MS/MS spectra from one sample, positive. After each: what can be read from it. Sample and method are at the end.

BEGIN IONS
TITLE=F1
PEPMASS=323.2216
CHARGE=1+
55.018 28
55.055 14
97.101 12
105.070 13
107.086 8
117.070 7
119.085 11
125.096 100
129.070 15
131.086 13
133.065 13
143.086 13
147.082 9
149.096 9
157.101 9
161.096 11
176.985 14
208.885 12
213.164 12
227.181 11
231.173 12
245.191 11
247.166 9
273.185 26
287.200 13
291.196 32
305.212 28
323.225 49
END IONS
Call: Ion formula C19H31O4+; adduct and structure open. Observed at 683 s. Collision energy 32.
Peak formulas, by exact mass: 55.018: C3H3O+ | 55.055: C4H7+ | 97.101: C7H13+ | 105.070: C8H9+ | 107.086: C8H11+ | 117.070: C9H9+ | 119.085: C9H11+ | 125.096: C8H13O+ | 129.070: C10H9+ | 131.086: C10H11+ | 133.065: C9H9O+ | 143.086: C11H11+ | 149.096: C10H13O+ | 157.101: C12H13+ | 161.096: C11H13O+ | 213.164: C16H21+ | 273.185: C18H25O2+ | 287.200: C19H27O2+ | 291.196: C18H27O3+ | 305.212: C19H29O3+ | 323.225: C19H31O4+ precursor

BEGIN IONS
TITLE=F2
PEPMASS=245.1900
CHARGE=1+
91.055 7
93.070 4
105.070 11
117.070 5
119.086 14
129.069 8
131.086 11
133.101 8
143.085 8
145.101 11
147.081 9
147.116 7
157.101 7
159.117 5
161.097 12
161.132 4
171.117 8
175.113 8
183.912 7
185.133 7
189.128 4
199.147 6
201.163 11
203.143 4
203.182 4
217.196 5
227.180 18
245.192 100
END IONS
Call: Ion formula C17H25O+; adduct and structure open. Observed at 683 s. Collision energy 32.
Peak formulas, by exact mass: 91.055: C7H7+ | 93.070: C7H9+ | 105.070: C8H9+ | 117.070: C9H9+ | 119.086: C9H11+ | 129.069: C10H9+ | 131.086: C10H11+ | 133.101: C10H13+ | 143.085: C11H11+ | 145.101: C11H13+ | 147.081: C10H11O+ | 147.116: C11H15+ | 157.101: C12H13+ | 159.117: C12H15+ | 161.097: C11H13O+ | 161.132: C12H17+ | 171.117: C13H15+ | 175.113: C12H15O+ | 185.133: C14H17+ | 189.128: C13H17O+ | 201.163: C15H21+ | 203.143: C14H19O+ | 217.196: C16H25+ | 227.180: C17H23+ | 245.192: C17H25O+ precursor

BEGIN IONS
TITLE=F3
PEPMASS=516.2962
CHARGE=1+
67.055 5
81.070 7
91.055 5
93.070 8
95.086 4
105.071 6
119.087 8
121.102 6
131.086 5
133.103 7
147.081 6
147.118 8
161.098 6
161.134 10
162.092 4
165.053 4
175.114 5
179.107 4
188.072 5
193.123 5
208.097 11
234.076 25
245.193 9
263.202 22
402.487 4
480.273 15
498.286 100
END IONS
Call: Ion formula C29H42NO7+; adduct and structure open. Observed at 684 s. Collision energy 32.
Peak formulas, by exact mass: 67.055: C5H7+ | 81.070: C6H9+ | 91.055: C7H7+ | 93.070: C7H9+ | 95.086: C7H11+ | 105.071: C8H9+ | 119.087: C9H11+ | 121.102: C9H13+ | 131.086: C10H11+ | 147.081: C10H11O+ | 147.118: C11H15+ | 161.134: C12H17+ | 162.092: C10H12NO+ | 193.123: C12H17O2+ | 208.097: C11H14NO3+ | 234.076: C12H12NO4+ | 263.202: C17H27O2+ | 498.286: C29H40NO6+

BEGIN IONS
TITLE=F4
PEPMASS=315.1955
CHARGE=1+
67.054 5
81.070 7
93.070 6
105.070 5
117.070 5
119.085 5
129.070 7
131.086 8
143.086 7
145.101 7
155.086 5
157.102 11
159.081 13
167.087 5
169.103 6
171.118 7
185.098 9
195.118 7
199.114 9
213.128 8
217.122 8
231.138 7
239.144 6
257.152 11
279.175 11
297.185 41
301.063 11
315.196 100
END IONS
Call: Ion formula C20H27O3+; adduct and structure open. Observed at 685 s. Collision energy 32.
Peak formulas, by exact mass: 67.054: C5H7+ | 81.070: C6H9+ | 93.070: C7H9+ | 105.070: C8H9+ | 117.070: C9H9+ | 119.085: C9H11+ | 129.070: C10H9+ | 131.086: C10H11+ | 143.086: C11H11+ | 145.101: C11H13+ | 155.086: C12H11+ | 157.102: C12H13+ | 159.081: C11H11O+ | 171.118: C13H15+ | 195.118: C15H15+ | 213.128: C15H17O+ | 217.122: C14H17O2+ | 231.138: C15H19O2+ | 279.175: C20H23O+ | 297.185: C20H25O2+ | 315.196: C20H27O3+ precursor
Possible structures for C20H28O4 [M+H-H2O]+ (probability): PGB3 (LMFA03010141), CCC=CCC(O)C=CC1=C(CC=CCCCC(=O)O)C(=O)CC1 (0.15) | none of these (0.85)

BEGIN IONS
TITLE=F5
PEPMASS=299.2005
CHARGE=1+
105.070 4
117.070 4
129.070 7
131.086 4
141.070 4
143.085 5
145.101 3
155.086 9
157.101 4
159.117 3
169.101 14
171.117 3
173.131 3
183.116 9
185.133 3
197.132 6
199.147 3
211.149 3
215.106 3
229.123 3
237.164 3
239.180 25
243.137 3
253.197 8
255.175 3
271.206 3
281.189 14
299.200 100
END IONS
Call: Ion formula C20H27O2+; adduct and structure open. Observed at 686 s. Collision energy 32.
Peak formulas, by exact mass: 105.070: C8H9+ | 117.070: C9H9+ | 129.070: C10H9+ | 131.086: C10H11+ | 141.070: C11H9+ | 143.085: C11H11+ | 145.101: C11H13+ | 155.086: C12H11+ | 157.101: C12H13+ | 159.117: C12H15+ | 169.101: C13H13+ | 171.117: C13H15+ | 183.116: C14H15+ | 185.133: C14H17+ | 197.132: C15H17+ | 211.149: C16H19+ | 229.123: C15H17O2+ | 237.164: C18H21+ | 239.180: C18H23+ | 255.175: C18H23O+ | 271.206: C19H27O+ | 299.200: C20H27O2+ precursor

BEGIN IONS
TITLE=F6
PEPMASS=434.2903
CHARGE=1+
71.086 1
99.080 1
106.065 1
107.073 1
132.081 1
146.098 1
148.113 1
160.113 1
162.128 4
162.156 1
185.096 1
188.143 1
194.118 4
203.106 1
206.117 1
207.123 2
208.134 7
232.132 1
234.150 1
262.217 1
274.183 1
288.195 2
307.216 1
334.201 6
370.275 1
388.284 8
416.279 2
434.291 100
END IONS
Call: Ion formula C25H40NO5+; adduct and structure open. Observed at 686 s. Collision energy 32.
Peak formulas, by exact mass: 71.086: C5H11+ | 99.080: C6H11O+ | 106.065: C7H8N+ | 107.073: C7H9N+• | 132.081: C9H10N+ | 148.113: C10H14N+ | 160.113: C11H14N+ | 162.128: C11H16N+ | 185.096: C13H13O+ | 188.143: C13H18N+ | 194.118: C11H16NO2+ | 207.123: C9H19O5+ | 208.134: C12H18NO2+ | 234.150: C14H20NO2+ | 262.217: C17H28NO+ | 288.195: C18H26NO2+ | 334.201: C19H28NO4+ | 370.275: C24H36NO2+ | 388.284: C24H38NO3+ | 416.279: C25H38NO4+ | 434.291: C25H40NO5+ precursor

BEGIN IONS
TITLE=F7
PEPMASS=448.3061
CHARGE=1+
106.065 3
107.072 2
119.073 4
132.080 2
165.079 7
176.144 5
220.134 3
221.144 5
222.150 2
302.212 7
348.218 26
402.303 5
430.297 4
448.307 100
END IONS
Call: Ion formula C26H42NO5+; adduct and structure open. Observed at 690 s. Collision energy 32.
Peak formulas, by exact mass: 106.065: C7H8N+ | 119.073: C8H9N+• | 132.080: C9H10N+ | 165.079: C9H11NO2+• | 176.144: C12H18N+ | 220.134: C13H18NO2+ | 302.212: C19H28NO2+ | 348.218: C20H30NO4+ | 448.307: C26H42NO5+ precursor

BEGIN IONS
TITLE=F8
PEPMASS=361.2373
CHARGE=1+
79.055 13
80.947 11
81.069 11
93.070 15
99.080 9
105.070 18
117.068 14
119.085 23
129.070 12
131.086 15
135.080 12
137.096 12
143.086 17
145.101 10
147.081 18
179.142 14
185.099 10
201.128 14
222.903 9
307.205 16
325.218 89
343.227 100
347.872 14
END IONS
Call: Ion formula C22H33O4+; adduct and structure open. Observed at 691 s. Collision energy 32.
Peak formulas, by exact mass: 79.055: C6H7+ | 81.069: C6H9+ | 93.070: C7H9+ | 99.080: C6H11O+ | 105.070: C8H9+ | 119.085: C9H11+ | 129.070: C10H9+ | 131.086: C10H11+ | 135.080: C9H11O+ | 137.096: C9H13O+ | 143.086: C11H11+ | 145.101: C11H13+ | 147.081: C10H11O+ | 201.128: C14H17O+ | 307.205: C22H27O+ | 343.227: C22H31O3+

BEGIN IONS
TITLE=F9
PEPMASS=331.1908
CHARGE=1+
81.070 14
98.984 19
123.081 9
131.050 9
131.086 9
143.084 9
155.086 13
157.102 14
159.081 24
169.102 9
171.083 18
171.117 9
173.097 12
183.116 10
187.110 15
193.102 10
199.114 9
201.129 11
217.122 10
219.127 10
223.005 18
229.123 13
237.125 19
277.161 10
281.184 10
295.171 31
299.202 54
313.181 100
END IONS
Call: Ion formula C20H27O4+; adduct and structure open. Observed at 693 s. Collision energy 32.
Peak formulas, by exact mass: 81.070: C6H9+ | 123.081: C8H11O+ | 131.050: C9H7O+ | 131.086: C10H11+ | 155.086: C12H11+ | 157.102: C12H13+ | 159.081: C11H11O+ | 169.102: C13H13+ | 171.117: C13H15+ | 173.097: C12H13O+ | 183.116: C14H15+ | 217.122: C14H17O2+ | 229.123: C15H17O2+ | 295.171: C20H23O2+ | 313.181: C20H25O3+

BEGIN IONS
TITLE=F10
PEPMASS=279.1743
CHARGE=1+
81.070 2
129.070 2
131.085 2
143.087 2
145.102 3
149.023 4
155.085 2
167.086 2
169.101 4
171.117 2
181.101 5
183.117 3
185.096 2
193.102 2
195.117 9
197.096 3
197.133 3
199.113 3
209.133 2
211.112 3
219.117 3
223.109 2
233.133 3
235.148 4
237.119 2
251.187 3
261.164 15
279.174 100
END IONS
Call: Ion formula C20H23O+; adduct and structure open. Observed at 694 s. Collision energy 32.
Peak formulas, by exact mass: 81.070: C6H9+ | 129.070: C10H9+ | 131.085: C10H11+ | 145.102: C11H13+ | 155.085: C12H11+ | 167.086: C13H11+ | 169.101: C13H13+ | 171.117: C13H15+ | 181.101: C14H13+ | 183.117: C14H15+ | 185.096: C13H13O+ | 193.102: C15H13+ | 195.117: C15H15+ | 197.096: C14H13O+ | 197.133: C15H17+ | 199.113: C14H15O+ | 209.133: C16H17+ | 211.112: C15H15O+ | 219.117: C17H15+ | 233.133: C18H17+ | 235.148: C18H19+ | 261.164: C20H21+ | 279.174: C20H23O+ precursor

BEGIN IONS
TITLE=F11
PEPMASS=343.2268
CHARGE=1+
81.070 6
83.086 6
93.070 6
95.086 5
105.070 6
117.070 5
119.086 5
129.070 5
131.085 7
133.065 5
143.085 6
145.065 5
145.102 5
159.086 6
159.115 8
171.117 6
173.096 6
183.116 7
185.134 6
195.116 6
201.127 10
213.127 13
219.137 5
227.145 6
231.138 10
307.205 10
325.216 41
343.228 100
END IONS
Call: Ion formula C22H31O3+; adduct and structure open. Observed at 695 s. Collision energy 32.
Peak formulas, by exact mass: 81.070: C6H9+ | 83.086: C6H11+ | 93.070: C7H9+ | 95.086: C7H11+ | 105.070: C8H9+ | 117.070: C9H9+ | 119.086: C9H11+ | 129.070: C10H9+ | 131.085: C10H11+ | 133.065: C9H9O+ | 143.085: C11H11+ | 145.065: C10H9O+ | 145.102: C11H13+ | 171.117: C13H15+ | 173.096: C12H13O+ | 183.116: C14H15+ | 195.116: C15H15+ | 201.127: C14H17O+ | 213.127: C15H17O+ | 231.138: C15H19O2+ | 307.205: C22H27O+ | 325.216: C22H29O2+ | 343.228: C22H31O3+ precursor

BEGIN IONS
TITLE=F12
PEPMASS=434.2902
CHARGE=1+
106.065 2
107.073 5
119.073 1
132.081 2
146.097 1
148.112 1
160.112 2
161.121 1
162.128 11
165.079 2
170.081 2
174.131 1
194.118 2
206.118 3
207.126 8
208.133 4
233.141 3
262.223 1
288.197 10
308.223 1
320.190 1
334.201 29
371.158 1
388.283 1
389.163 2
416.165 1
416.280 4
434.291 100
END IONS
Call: Ion formula C25H40NO5+; adduct and structure open. Observed at 696 s. Collision energy 32.
Peak formulas, by exact mass: 106.065: C7H8N+ | 107.073: C7H9N+• | 132.081: C9H10N+ | 146.097: C10H12N+ | 148.112: C10H14N+ | 160.112: C11H14N+ | 162.128: C11H16N+ | 170.081: C8H12NO3+ | 194.118: C11H16NO2+ | 206.118: C12H16NO2+ | 207.126: C12H17NO2+• | 208.133: C12H18NO2+ | 288.197: C18H26NO2+ | 334.201: C19H28NO4+ | 416.280: C25H38NO4+ | 434.291: C25H40NO5+ precursor

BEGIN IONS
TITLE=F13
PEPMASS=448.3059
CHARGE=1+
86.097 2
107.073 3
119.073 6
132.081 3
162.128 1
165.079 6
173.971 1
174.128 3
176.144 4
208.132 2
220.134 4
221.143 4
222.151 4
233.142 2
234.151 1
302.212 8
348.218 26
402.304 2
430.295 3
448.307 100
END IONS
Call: Ion formula C26H42NO5+; adduct and structure open. Observed at 696 s. Collision energy 32.
Peak formulas, by exact mass: 86.097: C5H12N+ | 107.073: C7H9N+• | 119.073: C8H9N+• | 132.081: C9H10N+ | 162.128: C11H16N+ | 165.079: C9H11NO2+• | 174.128: C12H16N+ | 176.144: C12H18N+ | 220.134: C13H18NO2+ | 302.212: C19H28NO2+ | 348.218: C20H30NO4+ | 430.295: C26H40NO4+ | 448.307: C26H42NO5+ precursor

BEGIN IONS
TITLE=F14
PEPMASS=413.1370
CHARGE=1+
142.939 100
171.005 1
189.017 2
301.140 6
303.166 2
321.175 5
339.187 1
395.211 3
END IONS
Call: No annotation. Observed at 697 s. Collision energy 32.

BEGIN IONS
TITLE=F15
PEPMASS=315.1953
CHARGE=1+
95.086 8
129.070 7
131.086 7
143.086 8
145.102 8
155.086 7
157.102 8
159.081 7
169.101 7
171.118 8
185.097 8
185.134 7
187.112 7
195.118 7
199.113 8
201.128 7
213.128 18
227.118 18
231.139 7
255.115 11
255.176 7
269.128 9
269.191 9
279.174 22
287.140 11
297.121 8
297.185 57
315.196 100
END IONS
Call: Ion formula C20H27O3+; adduct and structure open. Observed at 699 s. Collision energy 32.
Peak formulas, by exact mass: 95.086: C7H11+ | 129.070: C10H9+ | 131.086: C10H11+ | 143.086: C11H11+ | 145.102: C11H13+ | 155.086: C12H11+ | 157.102: C12H13+ | 159.081: C11H11O+ | 169.101: C13H13+ | 171.118: C13H15+ | 185.097: C13H13O+ | 185.134: C14H17+ | 187.112: C13H15O+ | 195.118: C15H15+ | 201.128: C14H17O+ | 213.128: C15H17O+ | 231.139: C15H19O2+ | 255.176: C18H23O+ | 279.174: C20H23O+ | 297.185: C20H25O2+ | 315.196: C20H27O3+ precursor
Possible structures for C20H28O4 [M+H-H2O]+ (probability): PGB3 (LMFA03010141), CCC=CCC(O)C=CC1=C(CC=CCCCC(=O)O)C(=O)CC1 (0.15) | none of these (0.85)

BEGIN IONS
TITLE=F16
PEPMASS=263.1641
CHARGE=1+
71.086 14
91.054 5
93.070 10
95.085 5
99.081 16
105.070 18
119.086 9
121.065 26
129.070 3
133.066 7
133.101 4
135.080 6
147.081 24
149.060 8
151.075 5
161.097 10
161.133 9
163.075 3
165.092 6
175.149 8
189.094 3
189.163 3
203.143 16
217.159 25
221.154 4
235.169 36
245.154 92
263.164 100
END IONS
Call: Ion formula C16H23O3+; adduct and structure open. Observed at 699 s. Collision energy 32.
Peak formulas, by exact mass: 71.086: C5H11+ | 91.054: C7H7+ | 93.070: C7H9+ | 95.085: C7H11+ | 99.081: C6H11O+ | 105.070: C8H9+ | 119.086: C9H11+ | 121.065: C8H9O+ | 133.066: C9H9O+ | 133.101: C10H13+ | 135.080: C9H11O+ | 147.081: C10H11O+ | 149.060: C9H9O2+ | 151.075: C9H11O2+ | 161.097: C11H13O+ | 161.133: C12H17+ | 165.092: C10H13O2+ | 175.149: C13H19+ | 203.143: C14H19O+ | 217.159: C15H21O+ | 235.169: C15H23O2+ | 245.154: C16H21O2+ | 263.164: C16H23O3+ precursor

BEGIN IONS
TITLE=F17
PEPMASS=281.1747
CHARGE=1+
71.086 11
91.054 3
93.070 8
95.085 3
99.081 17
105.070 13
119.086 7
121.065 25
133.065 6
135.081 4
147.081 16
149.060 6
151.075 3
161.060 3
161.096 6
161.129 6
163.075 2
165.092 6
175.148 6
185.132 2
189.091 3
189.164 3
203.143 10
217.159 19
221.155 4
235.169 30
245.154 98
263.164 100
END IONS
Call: Likely formula C16H24O4 ([M+H]+, ion C16H25O4+). Observed at 699 s. Collision energy 32.
Peak formulas, by exact mass: 71.086: C5H11+ | 93.070: C7H9+ | 99.081: C6H11O+ | 105.070: C8H9+ | 119.086: C9H11+ | 121.065: C8H9O+ | 133.065: C9H9O+ | 135.081: C9H11O+ | 147.081: C10H11O+ | 149.060: C9H9O2+ | 161.096: C11H13O+ | 165.092: C10H13O2+ | 175.148: C13H19+ | 203.143: C14H19O+ | 217.159: C15H21O+ | 235.169: C15H23O2+ | 245.154: C16H21O2+ | 263.164: C16H23O3+

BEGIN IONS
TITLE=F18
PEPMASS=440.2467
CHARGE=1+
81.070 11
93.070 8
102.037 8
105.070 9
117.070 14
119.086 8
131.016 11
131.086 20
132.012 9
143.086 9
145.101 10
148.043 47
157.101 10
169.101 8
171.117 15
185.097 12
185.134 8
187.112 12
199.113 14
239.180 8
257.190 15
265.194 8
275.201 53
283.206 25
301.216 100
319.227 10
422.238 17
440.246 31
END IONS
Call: Ion formula C23H38NO5S+; adduct and structure open. Observed at 699 s. Collision energy 32.
Peak formulas, by exact mass: 81.070: C6H9+ | 93.070: C7H9+ | 102.037: C4H8NS+ | 105.070: C8H9+ | 117.070: C9H9+ | 119.086: C9H11+ | 131.016: C5H7O2S+ | 131.086: C10H11+ | 132.012: C4H6NO2S+ | 143.086: C11H11+ | 145.101: C11H13+ | 148.043: C5H10NO2S+ | 157.101: C12H13+ | 169.101: C13H13+ | 171.117: C13H15+ | 185.097: C13H13O+ | 187.112: C13H15O+ | 199.113: C14H15O+ | 239.180: C18H23+ | 257.190: C18H25O+ | 275.201: C18H27O2+ | 283.206: C20H27O+ | 301.216: C20H29O2+ | 319.227: C20H31O3+ | 440.246: C23H38NO5S+ precursor

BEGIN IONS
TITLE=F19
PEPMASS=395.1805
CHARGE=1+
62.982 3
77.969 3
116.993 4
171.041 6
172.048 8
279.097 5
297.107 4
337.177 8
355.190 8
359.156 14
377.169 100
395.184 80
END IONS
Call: No confident match or formula. Observed at 701 s. Collision energy 32.

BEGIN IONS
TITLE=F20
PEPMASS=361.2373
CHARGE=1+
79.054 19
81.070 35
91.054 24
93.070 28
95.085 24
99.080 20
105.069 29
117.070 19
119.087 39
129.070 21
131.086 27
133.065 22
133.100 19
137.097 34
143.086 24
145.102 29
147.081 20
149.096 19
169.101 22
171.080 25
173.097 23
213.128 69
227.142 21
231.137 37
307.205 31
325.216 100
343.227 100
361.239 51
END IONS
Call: Level 3: related to the [M+H-H2O]+ ion of Prostaglandin A1, CCCCCC(O)C=CC1C=CC(=O)C1CCCCCCC(=O)O, with +C2H2O (+42.0106 Da). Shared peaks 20, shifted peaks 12. Ion formula C22H33O4+. The scaffold is a hypothesis. Observed at 701 s. Collision energy 32.
Peak formulas, by exact mass: 79.054: C6H7+ | 81.070: C6H9+ | 91.054: C7H7+ | 93.070: C7H9+ | 95.085: C7H11+ | 99.080: C6H11O+ | 105.069: C8H9+ | 117.070: C9H9+ | 119.087: C9H11+ | 129.070: C10H9+ | 131.086: C10H11+ | 133.065: C9H9O+ | 137.097: C9H13O+ | 143.086: C11H11+ | 145.102: C11H13+ | 147.081: C10H11O+ | 149.096: C10H13O+ | 171.080: C12H11O+ | 173.097: C12H13O+ | 213.128: C15H17O+ | 231.137: C15H19O2+ | 325.216: C22H29O2+ | 343.227: C22H31O3+ | 361.239: C22H33O4+ precursor

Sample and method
Mass spectrometer: Thermo Q Exactive HF-X Orbitrap
Run details: run type: pooled QC; material: Seminal plasma; chromatography: Reversed phase; Acquity UPLC HSS T3 C18 (100 x 2.1mm, 1.8um)
Data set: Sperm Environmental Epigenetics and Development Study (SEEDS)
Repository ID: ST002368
